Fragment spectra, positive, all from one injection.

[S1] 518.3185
m/z 86.0967 | 9 C5H12N+; 87.0442 | 5 C4H7O2+; 116.0709 | 5 C5H10NO2+; 143.0815 | 5 C6H11N2O2+; 159.1131 | 4 C7H15N2O2+; 161.0924 | 13 C6H13N2O3+; 171.0767 | 29 C7H11N2O3+; 171.1494 | 24 C9H19N2O+; 187.1077 | 5 C8H15N2O3+; 189.0873 | 29 C7H13N2O4+; 199.1442 | 17 C10H19N2O2+; 225.1230 | 5 C11H17N2O3+; 231.1704 | 29 C11H23N2O3+; 270.1451 | 100 C12H20N3O4+; 288.1558 | 55 C12H22N3O5+; 359.2285 | 13 C16H31N4O5+; 387.2248 | 26 C17H31N4O6+.
Identity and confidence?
C23H44N5O8+; most likely C23H43N5O8 as [M+H]+. No structure assigned. Class: Carboxylic acids and derivatives. Observed at 4.2 min.
Ranked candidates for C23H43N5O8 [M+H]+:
  0.19 CC(C)CC(NC(=O)C(NC(=O)C(NC(=O)C(CO)NC(=O)C(N)C(C)O)C(C)C)C(C)C)C(=O)O (in silico)
  0.05 CCC(C)C(NC(=O)C(NC(=O)C(NC(=O)C(CO)NC(=O)C(N)C(C)O)C(C)C)C(C)C)C(=O)O (in silico)
  0.76 other

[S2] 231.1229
m/z 83.0857 | 64 C6H11+; 93.0700 | 29 C7H9+; 97.0649 | 60 C6H9O+; 107.0857 | 28 C8H11+; 109.1012 | 31 C8H13+; 111.0805 | 94 C7H11O+; 115.0755 | 68 C6H11O2+; 123.1169 | 100 C9H15+; 139.0755 | 54 C8H11O2+; 156.0742 | 27; 157.0862 | 72 C8H13O3+; 169.1225 | 78 C10H17O2+; 175.0969 | 51 C8H15O4+; 195.1377 | 43; 196.1052 | 49; 213.1122 | 41 C11H17O4+; 214.1161 | 41; 231.1215 | 32 precursor.
Annotation?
C11H19O5+; most likely C11H18O5 as [M+H]+. No structure assigned. Observed at 4.3 min.

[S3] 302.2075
m/z 75.0556 | 10 C2H7N2O+; 86.0966 | 44 C5H12N+; 132.1020 | 12 C6H14NO2+; 143.1180 | 100 C7H15N2O+; 171.1130 | 20 C8H15N2O2+; 267.1234 | 6.
Identity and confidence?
C14H28N3O4+; most likely C14H27N3O4 as [M+H]+. No structure assigned. Observed at 4.1 min.
Ranked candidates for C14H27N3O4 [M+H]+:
  0.17 Gly-Ile-Ile, CCC(C)C(NC(=O)C(NC(=O)CN)C(C)CC)C(=O)O
  0.05 Gly-Leu-Ile, CCC(C)C(NC(=O)C(CC(C)C)NC(=O)CN)C(=O)O
  0.04 Gly-Ile-Leu, CCC(C)C(NC(=O)CN)C(=O)NC(CC(C)C)C(=O)O
  0.74 other

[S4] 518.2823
m/z 84.0446 | 6 C4H6NO+; 86.0966 | 97 C5H12N+; 87.0553 | 5 C3H7N2O+; 102.0549 | 6 C4H8NO2+; 173.1287 | 100 C8H17N2O2+; 187.0713 | 36 C7H11N2O4+; 201.1235 | 78 C9H17N2O3+; 205.0819 | 11 C7H13N2O5+; 215.1395 | 22 C10H19N2O3+; 243.1343 | 39 C11H19N2O4+; 269.1862 | 7 C14H25N2O3+; 314.2080 | 24 C15H28N3O4+; 318.1668 | 17 C13H24N3O6+; 443.2492 | 10 C20H35N4O7+.
Best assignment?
C22H40N5O9+; most likely C22H39N5O9 as [M+H]+. No structure assigned. Class: Polypeptides. Observed at 3.9 min.

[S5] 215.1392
m/z 95.0856 | 5 C7H11+; 109.1013 | 20 C8H13+; 114.0914 | 5 C6H12NO+; 119.0857 | 4 C9H11+; 137.0962 | 19 C9H13O+; 154.1228 | 100 C9H16NO+; 172.1333 | 39 C9H18NO2+.
Annotation?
Composition C10H19N2O3+; not identified further. Observed at 4.2 min.

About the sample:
Source given for the study: environmental samples
Acquired on: Q Exactive
Study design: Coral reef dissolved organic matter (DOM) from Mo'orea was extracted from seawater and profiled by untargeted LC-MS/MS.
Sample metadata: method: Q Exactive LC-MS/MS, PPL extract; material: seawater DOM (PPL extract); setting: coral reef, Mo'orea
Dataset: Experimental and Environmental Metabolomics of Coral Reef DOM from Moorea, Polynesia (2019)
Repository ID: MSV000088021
